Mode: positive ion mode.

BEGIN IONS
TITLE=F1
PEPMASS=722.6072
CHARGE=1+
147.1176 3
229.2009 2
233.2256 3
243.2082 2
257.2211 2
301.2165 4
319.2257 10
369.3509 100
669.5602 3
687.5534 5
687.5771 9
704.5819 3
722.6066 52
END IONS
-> [M+NH4]+ of CE 20:4;O2, C47H76O4. Observed at 510 s.
Assigned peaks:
- 722.6066 C47H80NO4+ (precursor)
- 687.5771 C47H75O3+
- 369.3509 C27H45+
- 319.2257 C20H31O3+

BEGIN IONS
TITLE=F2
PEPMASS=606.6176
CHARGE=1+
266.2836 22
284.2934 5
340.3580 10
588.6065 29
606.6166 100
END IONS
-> Ion formula C40H80NO2+; adduct and structure open. Likely class: Sphingolipids. Observed at 512 s.
Assigned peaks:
- 606.6166 C40H80NO2+ (precursor)
- 588.6065 C40H78NO+
- 340.3580 C22H46NO+
- 284.2934 C18H38NO+
- 266.2836 C18H36N+

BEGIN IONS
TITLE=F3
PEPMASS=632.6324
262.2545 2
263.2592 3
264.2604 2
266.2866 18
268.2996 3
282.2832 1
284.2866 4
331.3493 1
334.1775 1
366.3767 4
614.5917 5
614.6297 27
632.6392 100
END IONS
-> No annotation. Observed at 515 s.

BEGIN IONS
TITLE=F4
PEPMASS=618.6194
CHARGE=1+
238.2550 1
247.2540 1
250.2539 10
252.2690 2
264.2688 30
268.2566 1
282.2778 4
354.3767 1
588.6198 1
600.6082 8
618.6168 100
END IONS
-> Ion formula C41H80NO2+; adduct and structure open. Likely class: Sphingolipids. Observed at 520 s.
Assigned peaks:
- 618.6168 C41H80NO2+ (precursor)
- 600.6082 C41H78NO+
- 282.2778 C18H36NO+
- 264.2688 C18H34N+
- 252.2690 C17H34N+
- 250.2539 C17H32N+
- 238.2550 C16H32N+

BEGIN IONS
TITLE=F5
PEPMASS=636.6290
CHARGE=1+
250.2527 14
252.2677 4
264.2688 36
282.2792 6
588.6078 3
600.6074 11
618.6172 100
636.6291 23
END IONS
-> Fragments are those of a ceramide. Mass fits Cer 41:1;O2, C41H81NO3, as [M+H]+. Observed at 520 s.
Assigned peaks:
- 636.6291 C41H82NO3+ (precursor)
- 618.6172 C41H80NO2+
- 600.6074 C41H78NO+
- 282.2792 C18H36NO+
- 264.2688 C18H34N+
- 250.2527 C17H32N+

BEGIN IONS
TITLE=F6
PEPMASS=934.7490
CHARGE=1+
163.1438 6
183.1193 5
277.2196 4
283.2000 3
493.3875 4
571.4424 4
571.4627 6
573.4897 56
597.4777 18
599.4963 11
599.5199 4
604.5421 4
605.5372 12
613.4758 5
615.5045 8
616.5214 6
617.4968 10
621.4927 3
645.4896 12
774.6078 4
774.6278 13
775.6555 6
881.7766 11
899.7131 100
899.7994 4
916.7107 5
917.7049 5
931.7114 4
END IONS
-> Ion formula C57H101NNaO7+; adduct and structure open. This ion alone may not settle the call. Observed at 526 s.
Assigned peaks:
- 775.6555 C50H88NaO4+
- 645.4896 C41H66NaO4+
- 605.5372 C35H73O7+

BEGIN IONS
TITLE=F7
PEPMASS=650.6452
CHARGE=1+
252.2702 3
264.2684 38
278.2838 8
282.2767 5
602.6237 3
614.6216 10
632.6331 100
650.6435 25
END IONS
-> Ion formula C42H84NO3+; adduct and structure open. Likely class: Sphingolipids. Observed at 528 s.
Assigned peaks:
- 650.6435 C42H84NO3+ (precursor)
- 632.6331 C42H82NO2+
- 614.6216 C42H80NO+
- 278.2838 C19H36N+
- 264.2684 C18H34N+

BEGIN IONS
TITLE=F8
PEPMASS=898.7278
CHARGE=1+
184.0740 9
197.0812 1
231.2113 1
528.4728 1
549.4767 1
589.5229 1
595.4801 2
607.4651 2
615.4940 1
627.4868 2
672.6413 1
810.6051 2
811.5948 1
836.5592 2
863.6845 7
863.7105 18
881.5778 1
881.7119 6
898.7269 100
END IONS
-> PC 44:2, C52H100NO8P, [M+H]+; phosphatidylcholine by its class-specific fragments. Observed at 529 s.
Assigned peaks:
- 898.7269 C52H101NO8P+ (precursor)
- 863.7105 C52H98NO6P+•
- 863.6845 C52H96O7P+
- 672.6413 C41H87NO3P+
- 184.0740 C5H15NO4P+

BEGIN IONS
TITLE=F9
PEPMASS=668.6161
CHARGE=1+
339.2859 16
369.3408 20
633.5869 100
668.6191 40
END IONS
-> Likely formula C41H78O5 ([M+NH4]+, ion C41H82NO5+). Observed at 532 s.
Assigned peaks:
- 668.6191 C41H82NO5+ (precursor)
- 633.5869 C41H77O4+

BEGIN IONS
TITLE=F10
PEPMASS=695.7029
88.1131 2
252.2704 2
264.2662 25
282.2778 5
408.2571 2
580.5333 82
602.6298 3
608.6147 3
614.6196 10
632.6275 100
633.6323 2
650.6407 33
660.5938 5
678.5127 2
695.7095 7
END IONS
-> No annotation. Observed at 533 s.

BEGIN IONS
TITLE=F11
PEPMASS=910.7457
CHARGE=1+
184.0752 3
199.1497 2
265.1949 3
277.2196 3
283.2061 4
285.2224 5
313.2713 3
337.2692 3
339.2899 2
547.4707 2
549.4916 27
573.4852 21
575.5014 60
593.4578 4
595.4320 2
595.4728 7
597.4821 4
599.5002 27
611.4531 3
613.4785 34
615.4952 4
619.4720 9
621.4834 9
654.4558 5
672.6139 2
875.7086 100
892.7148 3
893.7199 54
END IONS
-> Ion formula C57H100NO7+; adduct and structure open. Likely class: Glycerolipids. Observed at 534 s.
Assigned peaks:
- 893.7199 C57H97O7+
- 875.7086 C57H95O6+
- 599.5002 C39H67O4+
- 595.4728 C39H63O4+
- 575.5014 C37H67O4+
- 573.4852 C37H65O4+
- 285.2224 C20H29O+

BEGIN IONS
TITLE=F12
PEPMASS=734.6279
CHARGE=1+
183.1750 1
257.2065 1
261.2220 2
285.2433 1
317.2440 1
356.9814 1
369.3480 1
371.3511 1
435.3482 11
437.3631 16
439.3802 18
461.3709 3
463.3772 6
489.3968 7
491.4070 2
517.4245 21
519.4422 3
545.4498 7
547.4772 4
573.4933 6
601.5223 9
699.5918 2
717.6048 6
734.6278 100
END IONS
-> Ion formula C45H84NO6+; adduct and structure open. Likely class: Glycerolipids. Observed at 535 s.
Assigned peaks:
- 734.6278 C45H84NO6+ (precursor)
- 717.6048 C45H81O6+
- 699.5918 C45H79O5+
- 601.5223 C39H69O4+
- 519.4422 C33H59O4+
- 517.4245 C33H57O4+
- 491.4070 C31H55O4+
- 489.3968 C31H53O4+
- 463.3772 C29H51O4+
- 439.3802 C27H51O4+
- 437.3631 C27H49O4+
- 435.3482 C27H47O4+
- 261.2220 C18H29O+
- 183.1750 C12H23O+

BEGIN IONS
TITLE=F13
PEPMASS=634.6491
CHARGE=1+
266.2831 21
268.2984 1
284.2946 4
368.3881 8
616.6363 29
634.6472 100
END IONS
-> Ion formula C42H84NO2+; adduct and structure open. Observed at 537 s.
Assigned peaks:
- 634.6472 C42H84NO2+ (precursor)
- 616.6363 C42H82NO+
- 368.3881 C24H50NO+
- 284.2946 C18H38NO+
- 266.2831 C18H36N+

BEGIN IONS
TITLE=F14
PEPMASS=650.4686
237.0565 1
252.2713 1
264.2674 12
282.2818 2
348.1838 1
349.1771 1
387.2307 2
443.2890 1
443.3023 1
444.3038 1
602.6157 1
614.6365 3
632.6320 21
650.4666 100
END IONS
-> Not annotated. Observed at 538 s.

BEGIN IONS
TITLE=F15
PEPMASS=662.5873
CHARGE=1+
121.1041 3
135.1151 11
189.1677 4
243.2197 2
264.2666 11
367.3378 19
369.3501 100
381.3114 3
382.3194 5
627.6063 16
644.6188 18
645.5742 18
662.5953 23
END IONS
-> [M+NH4]+ of CE 18:4, C45H72O2 (rule-based lipid annotation). Observed at 538 s.
Assigned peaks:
- 662.5953 C45H76NO2+ (precursor)
- 369.3501 C27H45+
- 367.3378 C27H43+

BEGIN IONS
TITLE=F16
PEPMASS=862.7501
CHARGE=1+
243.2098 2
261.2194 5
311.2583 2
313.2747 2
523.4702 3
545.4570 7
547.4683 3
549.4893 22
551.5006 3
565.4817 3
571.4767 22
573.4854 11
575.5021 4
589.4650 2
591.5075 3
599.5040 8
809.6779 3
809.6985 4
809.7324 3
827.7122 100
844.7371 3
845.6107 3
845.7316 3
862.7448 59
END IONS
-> Likely formula C53H96O7 ([M+NH4]+, ion C53H100NO7+). Observed at 539 s.
Assigned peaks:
- 862.7448 C53H100NO7+ (precursor)
- 827.7122 C53H95O6+
- 809.6985 C53H93O5+
- 575.5021 C37H67O4+
- 573.4854 C37H65O4+
- 549.4893 C35H65O4+
- 545.4570 C35H61O4+

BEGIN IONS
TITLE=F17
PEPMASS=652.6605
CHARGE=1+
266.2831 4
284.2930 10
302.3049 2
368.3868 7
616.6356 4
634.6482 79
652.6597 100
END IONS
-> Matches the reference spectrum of Cer 42:0;O2: C42H85NO3, ion [M+H]+. (ceramide). Observed at 540 s.
Assigned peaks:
- 652.6597 C42H86NO3+ (precursor)
- 634.6482 C42H84NO2+
- 368.3868 C24H50NO+
- 302.3049 C18H40NO2+
- 266.2831 C18H36N+

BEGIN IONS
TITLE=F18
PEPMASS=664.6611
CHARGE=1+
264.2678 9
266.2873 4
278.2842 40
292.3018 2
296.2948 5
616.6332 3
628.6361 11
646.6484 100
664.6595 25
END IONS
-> Ion formula C43H86NO3+; adduct and structure open. Likely class: Sphingolipids. Observed at 540 s.
Assigned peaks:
- 664.6595 C43H86NO3+ (precursor)
- 646.6484 C43H84NO2+
- 628.6361 C43H82NO+
- 296.2948 C19H38NO+
- 278.2842 C19H36N+
- 264.2678 C18H34N+

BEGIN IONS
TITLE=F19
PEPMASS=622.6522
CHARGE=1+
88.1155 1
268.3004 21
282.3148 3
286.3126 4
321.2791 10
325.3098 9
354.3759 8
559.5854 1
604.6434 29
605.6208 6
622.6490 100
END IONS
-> Likely formula C41H83NO2 ([M+H]+, ion C41H84NO2+). Observed at 543 s.
Assigned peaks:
- 622.6490 C41H84NO2+ (precursor)
- 605.6208 C41H81O2+
- 604.6434 C41H82NO+
- 354.3759 C23H48NO+
- 325.3098 C21H41O2+
- 286.3126 C18H40NO+
- 282.3148 C19H40N+
- 268.3004 C18H38N+
Chance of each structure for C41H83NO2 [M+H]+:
- 18% CCCCCCCCCCCCCCCCCCCCCCC(=O)NC(C)C(O)CCCCCCCCCCCCCCC (in silico)
- 82% something else

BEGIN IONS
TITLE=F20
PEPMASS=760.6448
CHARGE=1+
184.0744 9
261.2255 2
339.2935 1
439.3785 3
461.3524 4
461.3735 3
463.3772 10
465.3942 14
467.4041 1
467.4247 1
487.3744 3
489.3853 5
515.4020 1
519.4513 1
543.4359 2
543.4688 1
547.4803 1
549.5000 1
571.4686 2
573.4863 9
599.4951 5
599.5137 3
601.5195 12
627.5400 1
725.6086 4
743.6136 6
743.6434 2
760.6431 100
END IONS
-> Formula only (level 4): ion C47H86NO6+; adduct uncertain. Observed at 544 s.
Assigned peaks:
- 760.6431 C47H86NO6+ (precursor)
- 743.6434 C47H85NO5+•
- 725.6086 C47H81O5+
- 601.5195 C39H69O4+
- 599.4951 C38H65NO4+•
- 573.4863 C37H65O4+
- 489.3853 C30H51NO4+•
- 467.4247 C33H55O+
- 465.3942 C29H53O4+
- 463.3772 C29H51O4+
- 461.3524 C28H47NO4+•
- 439.3785 C27H51O4+
- 184.0744 C9H12O4+•

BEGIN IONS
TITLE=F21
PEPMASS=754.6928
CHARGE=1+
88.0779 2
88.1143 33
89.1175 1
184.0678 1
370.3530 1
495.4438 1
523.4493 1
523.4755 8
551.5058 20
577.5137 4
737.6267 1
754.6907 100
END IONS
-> Formula only (level 4): ion C46H92NO6+; adduct uncertain. Observed at 546 s.
Assigned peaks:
- 754.6907 C46H92NO6+ (precursor)
- 551.5058 C35H67O4+
- 523.4755 C33H63O4+

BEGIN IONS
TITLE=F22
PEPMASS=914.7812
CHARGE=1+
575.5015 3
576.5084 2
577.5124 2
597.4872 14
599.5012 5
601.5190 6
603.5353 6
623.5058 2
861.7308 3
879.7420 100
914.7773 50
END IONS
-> Likely formula C57H100O7 ([M+NH4]+, ion C57H104NO7+). Likely class: Glycerolipids. Observed at 547 s.
Assigned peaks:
- 914.7773 C57H104NO7+ (precursor)
- 879.7420 C57H99O6+
- 603.5353 C39H71O4+
- 601.5190 C39H69O4+
- 599.5012 C39H67O4+
- 597.4872 C39H65O4+

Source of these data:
Run type: pooled QC
Method: positive ion mode
Dataset: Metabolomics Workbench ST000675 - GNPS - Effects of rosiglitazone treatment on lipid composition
Keywords: Metabolomics Workbench, ST000675, MS analysis
